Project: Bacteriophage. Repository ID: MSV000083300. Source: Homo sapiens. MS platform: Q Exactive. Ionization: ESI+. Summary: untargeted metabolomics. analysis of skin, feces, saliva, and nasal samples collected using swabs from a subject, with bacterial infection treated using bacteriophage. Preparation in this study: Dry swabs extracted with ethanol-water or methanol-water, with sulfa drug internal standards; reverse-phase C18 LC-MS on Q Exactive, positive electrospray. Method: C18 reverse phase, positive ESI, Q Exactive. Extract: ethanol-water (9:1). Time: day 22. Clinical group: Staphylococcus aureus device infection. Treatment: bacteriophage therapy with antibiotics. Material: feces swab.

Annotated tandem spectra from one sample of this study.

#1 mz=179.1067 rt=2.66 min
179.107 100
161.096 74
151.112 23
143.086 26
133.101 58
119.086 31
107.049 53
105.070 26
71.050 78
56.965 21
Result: Ion formula C11H15O2+; adduct and structure open. Confidence 1.00.
Annotated peaks: 71.050 = C4H7O+; 105.070 = C8H9+ loss of C3H6O2; 107.049 = C7H7O+ loss of C4H8O; 119.086 = C9H11+ loss of C2H4O2; 133.101 = C10H13+ loss of CH2O2; 143.086 = C11H11+ loss of 2 H2O; 151.112 = C10H15O+ loss of CO; 161.096 = C11H13O+ loss of H2O; 179.107 = precursor

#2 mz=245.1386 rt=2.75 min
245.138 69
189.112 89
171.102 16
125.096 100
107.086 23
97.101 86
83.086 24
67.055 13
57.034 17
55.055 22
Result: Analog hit: Diethyl 2-methyl-3-oxosuccinate | CCOC(=O)C(=O)C(C)C(=O)OCC | [M+H]+ | delta +42.0470 | +C3H6. Likely C12H20O5, observed as [M+H]+. The formula is firmer than the structure.
Annotated peaks: 55.055 = C4H7+; 57.034 = C3H5O+; 67.055 = C5H7+; 83.086 = C6H11+; 97.101 = C7H13+; 107.086 = C8H11+; 125.096 = C8H13O+; 171.102 = C9H15O3+ loss of C3H6O2; 189.112 = C9H17O4+ loss of C3H4O; 245.138 = precursor

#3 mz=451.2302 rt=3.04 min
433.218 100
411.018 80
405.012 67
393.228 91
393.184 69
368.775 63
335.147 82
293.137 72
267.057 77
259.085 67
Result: Unassigned.

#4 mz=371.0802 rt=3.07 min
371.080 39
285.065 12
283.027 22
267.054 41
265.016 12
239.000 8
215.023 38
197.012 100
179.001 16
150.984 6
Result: No confident match or formula.

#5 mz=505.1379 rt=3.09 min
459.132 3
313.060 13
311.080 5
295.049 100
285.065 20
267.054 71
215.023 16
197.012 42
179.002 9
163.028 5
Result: Unassigned.

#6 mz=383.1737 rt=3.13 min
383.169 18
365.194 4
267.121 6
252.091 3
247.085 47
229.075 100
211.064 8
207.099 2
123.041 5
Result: Unassigned.

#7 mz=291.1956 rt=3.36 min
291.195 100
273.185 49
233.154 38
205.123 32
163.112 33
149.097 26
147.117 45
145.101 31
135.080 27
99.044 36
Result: C18H27O3+; most likely C18H26O3 as [M+H]+. No structure assigned. Confidence 0.77.
Annotated peaks: 99.044 = C5H7O2+; 135.080 = C9H11O+; 145.101 = C11H13+; 147.117 = C11H15+; 149.097 = C10H13O+; 163.112 = C11H15O+; 205.123 = C13H17O2+ loss of C5H10O; 233.154 = C15H21O2+ loss of C3H6O; 273.185 = C18H25O2+ loss of H2O; 291.195 = precursor

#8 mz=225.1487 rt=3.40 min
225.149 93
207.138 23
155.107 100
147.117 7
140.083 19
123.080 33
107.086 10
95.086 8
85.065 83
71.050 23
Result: Ion formula C13H21O3+; adduct and structure open. Confidence 1.00.
Annotated peaks: 71.050 = C4H7O+; 85.065 = C5H9O+; 95.086 = C7H11+; 107.086 = C8H11+; 123.080 = C8H11O+; 147.117 = C11H15+ loss of C2H6O3; 155.107 = C9H15O2+ loss of C4H6O; 207.138 = C13H19O2+ loss of H2O; 225.149 = precursor

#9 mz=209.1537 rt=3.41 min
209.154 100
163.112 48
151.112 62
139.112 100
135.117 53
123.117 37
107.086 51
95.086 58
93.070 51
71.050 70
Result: Ion formula C13H21O2+; adduct and structure open. Confidence 1.00.
Annotated peaks: 71.050 = C4H7O+; 93.070 = C7H9+; 95.086 = C7H11+; 107.086 = C8H11+; 123.117 = C9H15+ loss of C4H6O2; 135.117 = C10H15+ loss of C3H6O2; 139.112 = C9H15O+ loss of C4H6O; 151.112 = C10H15O+ loss of C3H6O; 163.112 = C11H15O+ loss of C2H6O; 209.154 = precursor

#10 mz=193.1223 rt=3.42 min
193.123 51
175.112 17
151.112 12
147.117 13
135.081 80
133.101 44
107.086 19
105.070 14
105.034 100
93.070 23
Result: Ion formula C12H17O2+; adduct and structure open. Confidence 1.00.
Annotated peaks: 93.070 = C7H9+; 105.034 = C7H5O+ loss of C5H12O; 105.070 = C8H9+ loss of C4H8O2; 107.086 = C8H11+ loss of C4H6O2; 133.101 = C10H13+ loss of C2H4O2; 135.081 = C9H11O+ loss of C3H6O; 147.117 = C11H15+ loss of CH2O2; 151.112 = C10H15O+ loss of C2H2O; 175.112 = C12H15O+ loss of H2O; 193.123 = precursor

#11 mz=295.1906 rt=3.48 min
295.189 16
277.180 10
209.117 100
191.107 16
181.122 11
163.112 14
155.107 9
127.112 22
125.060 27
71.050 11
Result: Ion formula C17H27O4+; adduct and structure open. Confidence 1.00.
Annotated peaks: 71.050 = C4H7O+; 125.060 = C7H9O2+; 127.112 = C8H15O+; 155.107 = C9H15O2+; 163.112 = C11H15O+; 181.122 = C11H17O2+; 191.107 = C12H15O2+; 209.117 = C12H17O3+ loss of C5H10O; 277.180 = C17H25O3+ loss of H2O; 295.189 = precursor

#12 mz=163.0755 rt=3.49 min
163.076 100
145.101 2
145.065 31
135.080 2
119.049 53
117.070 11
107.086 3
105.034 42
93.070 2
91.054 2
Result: Ion formula C10H11O2+; adduct and structure open. Confidence 1.00.
Annotated peaks: 91.054 = C7H7+ loss of C3H4O2; 105.034 = C7H5O+ loss of C3H6O; 107.086 = C8H11+ loss of C2O2; 117.070 = C9H9+ loss of CH2O2; 119.049 = C8H7O+ loss of C2H4O; 135.080 = C9H11O+ loss of CO; 145.065 = C10H9O+ loss of H2O; 163.076 = precursor
